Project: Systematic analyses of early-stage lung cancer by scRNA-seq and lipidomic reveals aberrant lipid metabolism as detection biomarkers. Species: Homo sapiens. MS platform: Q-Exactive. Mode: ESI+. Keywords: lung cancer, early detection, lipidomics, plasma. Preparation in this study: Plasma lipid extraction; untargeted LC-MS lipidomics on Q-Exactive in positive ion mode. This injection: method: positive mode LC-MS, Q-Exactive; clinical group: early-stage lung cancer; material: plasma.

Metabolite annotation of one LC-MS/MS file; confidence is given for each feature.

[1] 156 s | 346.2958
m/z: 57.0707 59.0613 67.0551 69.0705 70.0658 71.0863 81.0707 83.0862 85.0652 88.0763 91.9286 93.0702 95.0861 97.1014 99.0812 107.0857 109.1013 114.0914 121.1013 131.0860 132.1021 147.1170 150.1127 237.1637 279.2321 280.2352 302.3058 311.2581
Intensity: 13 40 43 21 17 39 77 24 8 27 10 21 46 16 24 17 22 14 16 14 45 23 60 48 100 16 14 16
label: [C4H9+] - [C5H7+] [C5H9+] - [C5H11+] [C6H9+] [C6H11+] [C5H9O+] - - [C7H9+] [C7H11+] [C7H13+] [C6H11O+] [C8H11+] [C8H13+] - [C9H13+] [C10H11+] - [C11H15+] [C6H16NO3+] - [C18H31O2+] - [C18H40NO2+] [C19H35O3+]
Interpretation: Composition C19H40NO4+; not identified further. Likely class: Fatty Acyls.

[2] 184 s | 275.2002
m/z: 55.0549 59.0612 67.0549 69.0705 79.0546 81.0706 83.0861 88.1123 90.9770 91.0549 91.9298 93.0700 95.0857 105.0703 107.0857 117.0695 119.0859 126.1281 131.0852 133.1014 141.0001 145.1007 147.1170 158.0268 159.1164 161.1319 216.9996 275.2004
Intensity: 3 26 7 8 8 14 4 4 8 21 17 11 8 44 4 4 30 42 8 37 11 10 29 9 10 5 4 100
label: [C4H7+] - [C5H7+] [C5H9+] [C6H7+] [C6H9+] [C6H11+] - - [C7H7+] - [C7H9+] [C7H11+] [C8H9+] [C8H11+] [C9H9+] [C9H11+] - [C10H11+] [C10H13+] - [C11H13+] [C11H15+] - [C12H15+] [C12H17+] - [C18H27O2+ precursor]
Interpretation: Composition C18H27O2+; not identified further. May be an in-source fragment.

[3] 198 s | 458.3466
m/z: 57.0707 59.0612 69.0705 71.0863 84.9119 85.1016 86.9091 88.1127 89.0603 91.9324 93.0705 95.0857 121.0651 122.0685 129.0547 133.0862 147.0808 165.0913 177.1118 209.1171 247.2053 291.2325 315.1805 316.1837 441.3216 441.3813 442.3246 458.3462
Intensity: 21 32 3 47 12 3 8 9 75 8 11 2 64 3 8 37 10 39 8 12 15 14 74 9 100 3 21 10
label: [C4H9+] - - [C5H11+] - - - - - - [C7H9+] - [C8H9O+] - [C6H9O3+] - [C10H11O+] [C10H13O2+] - [C12H17O3+] [C17H27O+] - [C16H27O6+] - [C25H45O6+] - - [C25H48NO6+ precursor]
Interpretation: Composition C25H48NO6+; not identified further. Likely class: Benzene and substituted derivatives.

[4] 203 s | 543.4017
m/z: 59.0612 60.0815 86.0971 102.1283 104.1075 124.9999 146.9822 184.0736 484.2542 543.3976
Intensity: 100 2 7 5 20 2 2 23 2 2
label: [C2H7N2+] - [C5H12N+] [C6H16N+] [C5H14NO+] - - - - [C29H55N2O7+ precursor]
Interpretation: Composition C29H55N2O7+; not identified further. This ion alone may not settle the call.

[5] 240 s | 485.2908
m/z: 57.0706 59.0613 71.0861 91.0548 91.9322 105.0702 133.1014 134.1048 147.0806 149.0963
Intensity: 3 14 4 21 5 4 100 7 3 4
label: - - - [C7H7+] - [C8H9+] [C10H13+] - [C10H11O+] [C10H13O+]
Interpretation: Level 3: C29H40O6 | [M+H]+ | CCCc1ccc(C2OC(C(O)CO)C3OC(c4ccc(CCC)cc4)OC(CCC)C3O2)cc1 or isomer. Class: Benzenoids > Benzene and substituted derivatives.

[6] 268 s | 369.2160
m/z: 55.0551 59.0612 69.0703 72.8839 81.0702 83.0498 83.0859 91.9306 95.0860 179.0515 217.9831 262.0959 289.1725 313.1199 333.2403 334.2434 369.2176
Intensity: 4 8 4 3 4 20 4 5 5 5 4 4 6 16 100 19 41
label: - - [C5H9+] - [C6H9+] [C5H7O+] - - [C7H11+] - - - - - [C19H34NaO3+] - [C19H35ClNaO3+ precursor]
Interpretation: C19H35ClNaO3+; most likely C19H35ClO3 as [M+Na]+. No structure assigned.

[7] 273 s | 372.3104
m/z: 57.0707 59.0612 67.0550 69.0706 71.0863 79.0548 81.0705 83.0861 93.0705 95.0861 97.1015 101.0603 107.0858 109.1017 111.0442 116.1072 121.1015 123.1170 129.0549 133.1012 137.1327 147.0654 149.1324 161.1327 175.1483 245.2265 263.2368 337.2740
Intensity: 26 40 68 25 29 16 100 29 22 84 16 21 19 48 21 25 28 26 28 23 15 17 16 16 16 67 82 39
label: [C4H9+] - [C5H7+] [C5H9+] [C5H11+] [C6H7+] [C6H9+] [C6H11+] [C7H9+] [C7H11+] [C7H13+] [C5H9O2+] [C8H11+] [C8H13+] [C6H7O2+] - [C9H13+] [C9H15+] [C6H9O3+] [C10H13+] [C10H17+] [C6H11O4+] [C11H17+] [C12H17+] [C13H19+] [C18H29+] [C18H31O+] [C21H37O3+]
Interpretation: Composition C21H42NO4+; not identified further.

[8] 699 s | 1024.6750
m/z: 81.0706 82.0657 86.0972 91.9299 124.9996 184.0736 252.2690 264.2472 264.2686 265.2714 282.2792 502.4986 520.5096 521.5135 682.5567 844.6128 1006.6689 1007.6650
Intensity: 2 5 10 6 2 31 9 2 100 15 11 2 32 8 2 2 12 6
label: - - - - - - [C17H34N+] - [C18H34N+] - [C18H36NO+] [C34H64NO+] - - - [C46H86NO12+] [C52H96NO17+] -
Interpretation: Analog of Hex2Cer 34:1;O2; mass difference +162.0528, +C6H10O5. Ion C52H98NO18+, neutral C52H97NO18. The link is tentative.

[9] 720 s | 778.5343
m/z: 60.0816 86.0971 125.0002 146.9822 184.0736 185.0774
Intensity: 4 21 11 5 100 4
label: - [C5H12N+] [C2H6O4P+] - - -
Interpretation: C44H77NO8P+; most likely C44H76NO8P as [M+H]+. No structure assigned. Likely class: Glycerophospholipids.

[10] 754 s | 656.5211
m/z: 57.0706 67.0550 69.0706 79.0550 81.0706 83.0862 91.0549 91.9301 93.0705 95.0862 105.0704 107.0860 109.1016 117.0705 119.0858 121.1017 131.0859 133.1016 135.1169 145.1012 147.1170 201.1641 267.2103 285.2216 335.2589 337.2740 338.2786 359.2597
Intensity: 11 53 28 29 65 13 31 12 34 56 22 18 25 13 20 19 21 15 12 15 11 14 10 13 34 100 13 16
label: [C4H9+] [C5H7+] [C5H9+] [C6H7+] [C6H9+] [C6H11+] [C7H7+] - [C7H9+] [C7H11+] [C8H9+] [C8H11+] [C8H13+] [C9H9+] [C9H11+] [C9H13+] [C10H11+] [C10H13+] [C10H15+] [C11H13+] [C11H15+] [C15H21+] [C20H27+] [C20H29O+] [C21H35O3+] [C21H37O3+] - [C23H35O3+]
Interpretation: diacylglycerol; DG 38:7; C41H66O5; [M+NH4]+.

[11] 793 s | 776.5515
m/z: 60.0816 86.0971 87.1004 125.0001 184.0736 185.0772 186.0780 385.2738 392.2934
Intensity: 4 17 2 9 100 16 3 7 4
label: - [C5H12N+] - [C2H6O4P+] - - - - -
Interpretation: Ion formula probably C45H79NO7P+.

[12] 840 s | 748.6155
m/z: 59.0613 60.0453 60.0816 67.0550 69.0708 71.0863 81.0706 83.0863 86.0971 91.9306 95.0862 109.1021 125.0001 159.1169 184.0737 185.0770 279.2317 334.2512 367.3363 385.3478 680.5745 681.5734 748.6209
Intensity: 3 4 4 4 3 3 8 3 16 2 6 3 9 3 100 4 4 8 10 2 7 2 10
label: - - - [C5H7+] - - [C6H9+] - [C5H12N+] - [C7H11+] - [C2H6O4P+] - - - [C18H31O2+] [C17H37NO3P+] [C27H43+] - [C41H79NO4P+] - [C42H87NO7P+ precursor]
Interpretation: Lipid PC O-34:0 (C42H86NO7P, [M+H]+); chains and positions are not fixed.

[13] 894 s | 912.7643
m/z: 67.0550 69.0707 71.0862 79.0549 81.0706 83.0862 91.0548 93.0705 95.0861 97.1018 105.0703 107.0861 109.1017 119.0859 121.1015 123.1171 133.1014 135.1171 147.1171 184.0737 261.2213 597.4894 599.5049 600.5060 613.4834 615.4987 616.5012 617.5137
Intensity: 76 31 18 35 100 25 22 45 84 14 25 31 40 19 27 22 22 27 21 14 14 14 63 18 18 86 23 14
label: [C5H7+] [C5H9+] [C5H11+] [C6H7+] [C6H9+] [C6H11+] [C7H7+] [C7H9+] [C7H11+] [C7H13+] [C8H9+] [C8H11+] [C8H13+] [C9H11+] [C9H13+] [C9H15+] [C10H13+] [C10H15+] [C11H15+] - [C18H29O+] [C39H65O4+] [C39H67O4+] - [C39H65O5+] [C39H67O5+] - [C39H69O5+]
Interpretation: Composition C57H102NO7+; not identified further. Likely class: Glycerolipids.

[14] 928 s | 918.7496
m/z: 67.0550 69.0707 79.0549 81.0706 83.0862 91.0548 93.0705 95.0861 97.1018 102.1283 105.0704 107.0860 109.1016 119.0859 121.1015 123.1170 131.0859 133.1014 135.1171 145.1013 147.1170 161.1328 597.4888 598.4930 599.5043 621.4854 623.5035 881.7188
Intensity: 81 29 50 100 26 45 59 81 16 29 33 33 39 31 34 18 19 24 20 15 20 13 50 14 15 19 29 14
label: [C5H7+] [C5H9+] [C6H7+] [C6H9+] [C6H11+] [C7H7+] [C7H9+] [C7H11+] [C7H13+] - [C8H9+] [C8H11+] [C8H13+] [C9H11+] [C9H13+] [C9H15+] [C10H11+] [C10H13+] [C10H15+] [C11H13+] [C11H15+] [C12H17+] [C39H65O4+] - [C39H67O4+] [C41H65O4+] [C41H67O4+] -
Interpretation: Composition C59H100NO6+; not identified further. Likely class: Glycerolipids.

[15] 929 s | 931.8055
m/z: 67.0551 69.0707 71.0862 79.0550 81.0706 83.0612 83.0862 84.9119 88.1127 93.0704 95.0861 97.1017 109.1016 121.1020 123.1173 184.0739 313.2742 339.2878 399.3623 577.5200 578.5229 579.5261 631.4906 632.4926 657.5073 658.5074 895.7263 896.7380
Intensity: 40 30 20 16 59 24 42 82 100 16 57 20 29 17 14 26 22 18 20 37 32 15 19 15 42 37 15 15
label: [C5H7+] [C5H9+] [C5H11+] [C6H7+] [C6H9+] [C4H7N2+] [C6H11+] - [C5H14N+] [C7H9+] [C7H11+] [C7H13+] [C8H13+] [C9H13+] [C9H15+] - [C19H37O3+] - - - - - - [C38H66NO6+] - - - -
Interpretation: Composition C57H107N2O7+; not identified further. This ion alone may not settle the call.

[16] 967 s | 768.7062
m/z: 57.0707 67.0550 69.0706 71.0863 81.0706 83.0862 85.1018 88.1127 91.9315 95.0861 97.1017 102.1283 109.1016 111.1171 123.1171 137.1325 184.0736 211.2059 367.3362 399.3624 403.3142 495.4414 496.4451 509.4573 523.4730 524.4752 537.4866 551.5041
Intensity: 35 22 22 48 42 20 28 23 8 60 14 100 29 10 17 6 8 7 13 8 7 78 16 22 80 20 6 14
label: [C4H9+] [C5H7+] [C5H9+] [C5H11+] [C6H9+] [C6H11+] [C6H13+] - - [C7H11+] [C7H13+] - [C8H13+] [C8H15+] [C9H15+] [C10H17+] - [C14H27O+] [C27H43+] [C28H47O+] - [C31H59O4+] - [C32H61O4+] [C33H63O4+] - [C34H65O4+] [C35H67O4+]
Interpretation: Composition C47H94NO6+; not identified further. Likely class: Glycerolipids.

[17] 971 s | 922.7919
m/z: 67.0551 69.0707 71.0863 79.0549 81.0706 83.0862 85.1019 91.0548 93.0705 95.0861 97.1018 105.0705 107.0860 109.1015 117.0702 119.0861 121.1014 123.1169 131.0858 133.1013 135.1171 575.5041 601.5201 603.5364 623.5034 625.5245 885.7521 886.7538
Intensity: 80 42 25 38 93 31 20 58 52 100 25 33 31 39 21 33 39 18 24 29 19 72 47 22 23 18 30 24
label: [C5H7+] [C5H9+] [C5H11+] [C6H7+] [C6H9+] [C6H11+] [C6H13+] [C7H7+] [C7H9+] [C7H11+] [C7H13+] [C8H9+] [C8H11+] [C8H13+] [C9H9+] [C9H11+] [C9H13+] [C9H15+] [C10H11+] [C10H13+] [C10H15+] [C37H67O4+] [C39H69O4+] [C39H71O4+] [C41H67O4+] [C41H69O4+] - -
Interpretation: Ion formula probably C59H104NO6+.

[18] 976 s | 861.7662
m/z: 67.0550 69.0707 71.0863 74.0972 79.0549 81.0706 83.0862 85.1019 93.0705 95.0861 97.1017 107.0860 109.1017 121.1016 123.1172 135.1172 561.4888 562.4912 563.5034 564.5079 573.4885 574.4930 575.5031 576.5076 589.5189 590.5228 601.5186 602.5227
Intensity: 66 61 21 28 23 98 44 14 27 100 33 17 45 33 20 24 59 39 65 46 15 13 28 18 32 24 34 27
label: [C5H7+] [C5H9+] [C5H11+] [C4H12N+] [C6H7+] [C6H9+] [C6H11+] [C6H13+] [C7H9+] [C7H11+] [C7H13+] [C8H11+] [C8H13+] [C9H13+] [C9H15+] [C10H15+] - - - - - - - - - - - -
Interpretation: Composition C53H101N2O6+; not identified further. This ion alone may not settle the call.

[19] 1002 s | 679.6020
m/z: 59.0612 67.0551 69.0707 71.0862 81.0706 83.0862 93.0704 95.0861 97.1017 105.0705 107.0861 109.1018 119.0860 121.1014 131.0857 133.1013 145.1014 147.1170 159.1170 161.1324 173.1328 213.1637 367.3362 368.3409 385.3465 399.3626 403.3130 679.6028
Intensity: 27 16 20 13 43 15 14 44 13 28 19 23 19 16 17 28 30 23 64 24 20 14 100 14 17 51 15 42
label: - [C5H7+] [C5H9+] [C5H11+] [C6H9+] [C6H11+] [C7H9+] [C7H11+] [C7H13+] [C8H9+] [C8H11+] [C8H13+] [C9H11+] [C9H13+] [C10H11+] [C10H13+] [C11H13+] [C11H15+] [C12H15+] [C12H17+] [C13H17+] [C16H21+] [C27H43+] - [C27H45O+] [C28H47O+] - [C46H79O3+ precursor]
Interpretation: Composition C46H79O3+; not identified further. This ion alone may not settle the call.
